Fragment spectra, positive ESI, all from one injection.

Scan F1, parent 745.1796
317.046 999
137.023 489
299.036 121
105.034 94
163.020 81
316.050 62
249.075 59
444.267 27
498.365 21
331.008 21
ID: Unknown. tR 324 s.

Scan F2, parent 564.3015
235.169 999 C15H23O2+
115.039 291 C5H7O3+
189.164 235 C14H21+
97.029 209 C5H5O2+
73.029 209 C3H5O2+
145.049 127 C6H9O4+
217.159 115 C15H21O+
179.106 105 C11H15O2+
127.039 95 C6H7O3+
95.086 81 C7H11+
133.049 78 C5H9O4+
294.118 70 C11H20NO8+
85.029 69 C4H5O2+
135.117 69 C10H15+
191.180 44 C14H23+
133.101 44 C10H13+
379.213 43
150.076 42 C5H12NO4+
139.075 41 C8H11O2+
107.086 39
61.029 39
295.101 38
163.060 38
241.071 37
180.087 37
374.339 33
259.078 33
121.101 33
ID: Likely formula C26H42O12 ([M+NH4]+, ion C26H46NO12+). Likely class: Prenol lipids. tR 332 s.

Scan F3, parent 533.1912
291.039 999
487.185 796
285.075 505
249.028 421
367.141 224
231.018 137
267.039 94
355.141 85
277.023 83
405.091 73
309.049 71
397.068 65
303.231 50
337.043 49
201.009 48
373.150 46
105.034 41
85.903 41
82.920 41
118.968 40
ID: Unknown. tR 323 s.

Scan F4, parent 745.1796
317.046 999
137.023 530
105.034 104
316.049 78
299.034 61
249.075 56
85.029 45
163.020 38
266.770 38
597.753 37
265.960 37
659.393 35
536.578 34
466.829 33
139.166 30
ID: Unassigned. tR 327 s.

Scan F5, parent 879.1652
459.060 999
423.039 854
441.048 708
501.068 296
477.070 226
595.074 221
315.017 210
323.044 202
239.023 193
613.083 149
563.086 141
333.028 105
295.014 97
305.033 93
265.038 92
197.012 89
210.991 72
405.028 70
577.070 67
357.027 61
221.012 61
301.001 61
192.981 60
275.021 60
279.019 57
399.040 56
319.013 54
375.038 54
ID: No confident match or formula. tR 330 s.

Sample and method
Organism: Paeonia
Mass spectrometer: Orbitrap Fusion
Material: stem
Setting: botanical garden, adult live plants
Project: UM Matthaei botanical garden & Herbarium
